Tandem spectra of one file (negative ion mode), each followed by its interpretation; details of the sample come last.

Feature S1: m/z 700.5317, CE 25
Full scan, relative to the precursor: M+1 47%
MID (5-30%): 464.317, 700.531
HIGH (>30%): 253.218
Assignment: Likely formula C39H76NO7P ([M-H]-, ion C39H75NO7P-). Confidence 1.00. Eluted at 10.1 min.
Fragment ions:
  700.531 C39H75NO7P- precursor
  464.317 C23H47NO6P-
  253.218 C16H29O2-

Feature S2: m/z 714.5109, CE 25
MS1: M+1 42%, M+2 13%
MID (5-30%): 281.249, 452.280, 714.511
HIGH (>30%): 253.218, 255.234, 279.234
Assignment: Level 3: PE 34:2 | C39H74NO8P | [M-H]-. Eluted at 10.1 min.
Fragment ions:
  714.511 C39H73NO8P- precursor
  452.280 C21H43NO7P-
  281.249 C18H33O2-
  279.234 C18H31O2-
  255.234 C16H31O2-
  253.218 C16H29O2-

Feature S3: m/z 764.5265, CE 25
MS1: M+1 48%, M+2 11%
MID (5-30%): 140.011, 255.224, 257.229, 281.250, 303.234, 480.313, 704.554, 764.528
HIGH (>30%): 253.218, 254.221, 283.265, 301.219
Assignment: Level 3: PE 18:0_20:5 | C43H76NO8P | [M-H]-. Eluted at 10.1 min.
Fragment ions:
  764.528 C43H75NO8P- precursor
  303.234 C20H31O2-
  301.219 C20H29O2-
  283.265 C18H35O2-
  281.250 C18H33O2-
  257.229 C19H29-
  253.218 C16H29O2-

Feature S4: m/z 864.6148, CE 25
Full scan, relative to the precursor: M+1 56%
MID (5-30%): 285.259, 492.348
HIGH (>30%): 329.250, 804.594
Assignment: Likely formula C48H86NO7P ([M+HCOO]-, ion C49H87NO9P-). Confidence 0.97. Eluted at 10.2 min.
Fragment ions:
  804.594 C47H83NO7P-
  492.348 C25H51NO6P-
  329.250 C22H33O2-
  285.259 C21H33-

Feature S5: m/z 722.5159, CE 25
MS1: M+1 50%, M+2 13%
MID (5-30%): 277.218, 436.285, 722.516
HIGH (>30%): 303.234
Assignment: Likely formula C41H74NO7P ([M-H]-, ion C41H73NO7P-). Confidence 1.00. Eluted at 10.1 min.
Fragment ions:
  722.516 C41H73NO7P- precursor
  436.285 C21H43NO6P-
  303.234 C20H31O2-
  277.218 C18H29O2-

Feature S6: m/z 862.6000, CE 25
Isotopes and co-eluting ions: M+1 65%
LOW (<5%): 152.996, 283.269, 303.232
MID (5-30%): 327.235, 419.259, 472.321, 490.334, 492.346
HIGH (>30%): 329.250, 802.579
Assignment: Likely formula C48H84NO7P ([M+HCOO]-, ion C49H85NO9P-). Confidence 0.96. Eluted at 10.2 min.
Fragment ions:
  802.579 C47H81NO7P-
  492.346 C25H51NO6P-
  472.321 C25H47NO5P-
  419.259 C21H40O6P-
  329.250 C22H33O2-
  152.996 C3H6O5P-

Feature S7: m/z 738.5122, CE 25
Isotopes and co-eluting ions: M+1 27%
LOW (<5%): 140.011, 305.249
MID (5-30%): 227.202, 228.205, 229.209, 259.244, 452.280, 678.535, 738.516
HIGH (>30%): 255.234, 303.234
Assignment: Head-group and chain ions give phosphatidylethanolamine: PE 16:0_20:4, C41H74NO8P, [M-H]-. Eluted at 10.1 min.
Fragment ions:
  738.516 C41H73NO8P- precursor
  452.280 C21H43NO7P-
  305.249 C20H33O2-
  303.234 C20H31O2-
  259.244 C19H31-
  255.234 C16H31O2-
  227.202 C14H27O2-
  140.011 C2H7NO4P-

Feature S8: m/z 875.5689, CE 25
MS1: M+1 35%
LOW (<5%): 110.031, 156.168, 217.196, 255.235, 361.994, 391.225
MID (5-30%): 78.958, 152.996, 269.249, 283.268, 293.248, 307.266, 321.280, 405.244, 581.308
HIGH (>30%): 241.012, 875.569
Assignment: PI 37:2, C46H85O13P, [M-H]-; phosphatidylinositol by its class-specific fragments. Only the total of carbons and double bonds is known. Eluted at 10.1 min.
Fragment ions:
  875.569 C46H84O13P- precursor
  405.244 C27H33O3-
  321.280 C21H37O2-
  307.266 C20H35O2-
  269.249 C17H33O2-
  255.235 C16H31O2-
  241.012 C6H10O8P-
  217.196 C16H25-
  152.996 C3H6O5P-

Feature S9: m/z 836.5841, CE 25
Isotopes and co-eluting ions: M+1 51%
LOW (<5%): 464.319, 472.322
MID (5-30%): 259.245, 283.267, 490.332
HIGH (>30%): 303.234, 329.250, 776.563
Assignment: Ion formula C47H83NO9P-; adduct and structure open. Confidence 0.98. Eluted at 10.1 min.
Fragment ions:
  776.563 C45H79NO7P-
  490.332 C25H49NO6P-
  472.322 C25H47NO5P-
  329.250 C22H33O2-
  303.234 C20H31O2-
  259.245 C19H31-

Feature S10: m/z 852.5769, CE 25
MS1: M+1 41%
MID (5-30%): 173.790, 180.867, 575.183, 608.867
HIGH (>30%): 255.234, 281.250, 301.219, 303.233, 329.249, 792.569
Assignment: Likely formula C46H82NO8P ([M+HCOO]-, ion C47H83NO10P-). Confidence 0.93. Eluted at 10.1 min.
Fragment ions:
  792.569 C46H81O8P-•
  329.249 C22H33O2-
  303.233 C20H31O2-
  301.219 C20H29O2-
  281.250 C18H33O2-
  255.234 C16H31O2-

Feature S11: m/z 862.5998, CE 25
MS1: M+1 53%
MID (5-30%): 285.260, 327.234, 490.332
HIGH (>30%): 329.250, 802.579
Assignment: Likely formula C48H84NO7P ([M+HCOO]-, ion C49H85NO9P-). Confidence 0.96. Eluted at 10.1 min.
Fragment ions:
  802.579 C47H81NO7P-
  490.332 C25H49NO6P-
  329.250 C22H33O2-
  327.234 C22H31O2-
  285.260 C21H33-

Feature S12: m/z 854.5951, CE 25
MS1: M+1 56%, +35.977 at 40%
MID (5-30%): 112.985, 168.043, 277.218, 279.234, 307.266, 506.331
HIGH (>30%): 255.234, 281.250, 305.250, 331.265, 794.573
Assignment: Fragments are those of a phosphatidylcholine. Mass fits PC 38:4, C46H84NO8P, as [M+HCOO]-. Eluted at 10.2 min.
Fragment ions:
  794.573 C45H81NO8P-
  331.265 C22H35O2-
  305.250 C20H33O2-
  281.250 C18H33O2-
  279.234 C18H31O2-
  277.218 C18H29O2-
  255.234 C16H31O2-

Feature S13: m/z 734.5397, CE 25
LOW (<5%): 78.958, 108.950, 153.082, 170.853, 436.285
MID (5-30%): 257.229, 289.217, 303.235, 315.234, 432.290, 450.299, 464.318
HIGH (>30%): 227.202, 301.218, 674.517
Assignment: Likely formula C38H76NO7P ([M+HCOO]-, ion C39H77NO9P-). Class: Glycerophospholipids. Confidence 0.91. Eluted at 10.1 min.
Fragment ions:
  674.517 C37H73NO7P-
  436.285 C21H43NO6P-
  432.290 C22H43NO5P-
  315.234 C21H31O2-
  301.218 C20H29O2-
  289.217 C19H29O2-
  257.229 C19H29-
  227.202 C14H27O2-
  78.958 O3P-

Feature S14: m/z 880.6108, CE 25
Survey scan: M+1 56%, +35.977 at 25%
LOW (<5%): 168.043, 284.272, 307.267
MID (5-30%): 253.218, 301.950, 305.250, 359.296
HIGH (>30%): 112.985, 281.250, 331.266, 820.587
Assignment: [M+HCOO]- of PC 18:1_22:4, C48H86NO8P (rule-based lipid annotation). Double-bond positions are not determined. Eluted at 10.2 min.
Fragment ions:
  820.587 C47H83NO8P-
  359.296 C24H39O2-
  331.266 C22H35O2-
  305.250 C20H33O2-
  281.250 C18H33O2-
  253.218 C16H29O2-
  168.043 C4H11NO4P-

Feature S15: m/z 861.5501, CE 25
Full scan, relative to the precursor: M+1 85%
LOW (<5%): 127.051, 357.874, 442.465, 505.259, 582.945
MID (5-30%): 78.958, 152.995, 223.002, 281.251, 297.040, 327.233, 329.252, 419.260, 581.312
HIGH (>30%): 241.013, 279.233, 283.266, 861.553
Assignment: [M-H]- of PI 18:0_18:2, C45H83O13P (rule-based lipid annotation). Chain lengths come from the fragments; sn-positions and double-bond positions are open. Eluted at 10.0 min.
Fragment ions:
  861.553 C45H82O13P- precursor
  581.312 C27H50O11P-
  505.259 C24H42O9P-
  419.260 C28H35O3-
  283.266 C18H35O2-
  279.233 C18H31O2-
  241.013 C6H10O8P-
  223.002 C6H8O7P-
  152.995 C3H6O5P-

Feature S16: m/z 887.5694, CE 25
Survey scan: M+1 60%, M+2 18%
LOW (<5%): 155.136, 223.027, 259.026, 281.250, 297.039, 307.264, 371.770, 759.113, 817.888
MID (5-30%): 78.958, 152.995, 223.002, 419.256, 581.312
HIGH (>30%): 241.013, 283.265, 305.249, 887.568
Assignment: Head-group and chain ions give phosphatidylinositol: PI 18:0_20:3, C47H85O13P, [M-H]-. Chain lengths come from the fragments; sn-positions and double-bond positions are open. Eluted at 10.1 min.
Fragment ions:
  887.568 C47H84O13P- precursor
  581.312 C27H50O11P-
  307.264 C20H35O2-
  305.249 C20H33O2-
  297.039 C9H14O9P-
  283.265 C18H35O2-
  281.250 C18H33O2-
  259.026 C13H7O6-
  241.013 C6H10O8P-
  223.002 C6H8O7P-

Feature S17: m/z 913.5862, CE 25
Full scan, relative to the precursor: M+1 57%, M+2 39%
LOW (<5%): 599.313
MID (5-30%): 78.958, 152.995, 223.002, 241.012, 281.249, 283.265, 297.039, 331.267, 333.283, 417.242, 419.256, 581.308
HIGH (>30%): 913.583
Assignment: Lipid: PI 40:4 (C49H87O13P, [M-H]-). Only the total of carbons and double bonds is known. Eluted at 10.0 min.
Fragment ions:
  913.583 C49H86O13P- precursor
  417.242 C21H38O6P-
  297.039 C9H14O9P-
  283.265 C18H35O2-
  281.249 C18H33O2-
  241.012 C6H10O8P-
  223.002 C6H8O7P-

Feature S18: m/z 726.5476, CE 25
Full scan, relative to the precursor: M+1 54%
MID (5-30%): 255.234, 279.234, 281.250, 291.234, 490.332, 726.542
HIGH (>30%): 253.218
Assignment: Likely formula C41H78NO7P ([M-H]-, ion C41H77NO7P-). Confidence 0.97. Eluted at 10.1 min.
Fragment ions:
  726.542 C41H77NO7P- precursor
  490.332 C25H49NO6P-
  291.234 C19H31O2-
  281.250 C18H33O2-
  279.234 C18H31O2-
  255.234 C16H31O2-
  253.218 C16H29O2-

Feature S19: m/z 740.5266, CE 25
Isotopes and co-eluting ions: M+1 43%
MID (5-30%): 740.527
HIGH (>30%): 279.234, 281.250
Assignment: Lipid: PE 18:1_18:2 (C41H76NO8P, [M-H]-). Eluted at 10.2 min.
Fragment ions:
  740.527 C41H75NO8P- precursor
  281.250 C18H33O2-
  279.234 C18H31O2-

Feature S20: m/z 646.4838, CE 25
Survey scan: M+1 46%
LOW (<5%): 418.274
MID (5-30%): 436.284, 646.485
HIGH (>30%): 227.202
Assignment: Ion formula C35H69NO7P-; adduct and structure open. Class: Glycerophospholipids. Confidence 1.00. Eluted at 10.1 min.
Fragment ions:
  646.485 C35H69NO7P- precursor
  436.284 C21H43NO6P-
  418.274 C21H41NO5P-
  227.202 C14H27O2-

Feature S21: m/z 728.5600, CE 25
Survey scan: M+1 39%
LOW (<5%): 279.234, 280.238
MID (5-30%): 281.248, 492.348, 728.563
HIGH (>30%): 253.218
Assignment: Likely formula C41H80NO7P ([M-H]-, ion C41H79NO7P-). Confidence 0.95. Eluted at 10.2 min.
Fragment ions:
  728.563 C41H79NO7P- precursor
  492.348 C25H51NO6P-
  279.234 C18H31O2-
  253.218 C16H29O2-

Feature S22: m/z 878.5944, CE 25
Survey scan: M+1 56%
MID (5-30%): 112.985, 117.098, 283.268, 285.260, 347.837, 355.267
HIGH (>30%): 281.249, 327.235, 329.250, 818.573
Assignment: Fragments are those of a phosphatidylcholine. Mass fits PC 18:1_22:5, C48H84NO8P, as [M+HCOO]-. Eluted at 10.1 min.
Fragment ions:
  818.573 C47H81NO8P-
  329.250 C22H33O2-
  327.235 C22H31O2-
  285.260 C21H33-
  281.249 C18H33O2-

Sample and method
Organism: Homo sapiens
Instrument: ABI Sciex 6600 TripleTOF
Preparation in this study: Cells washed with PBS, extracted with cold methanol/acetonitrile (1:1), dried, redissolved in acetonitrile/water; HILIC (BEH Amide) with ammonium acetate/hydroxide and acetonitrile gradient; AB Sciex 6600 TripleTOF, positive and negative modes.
Run details: strain: PLC/PRF/5 (PLC) hepatocellular carcinoma cell line; genotype: wild type; material: Cultured cells; chromatography: HILIC; ACQUITY UPLC BEH Amide (100 x 2.1mm,1.7um)
Title: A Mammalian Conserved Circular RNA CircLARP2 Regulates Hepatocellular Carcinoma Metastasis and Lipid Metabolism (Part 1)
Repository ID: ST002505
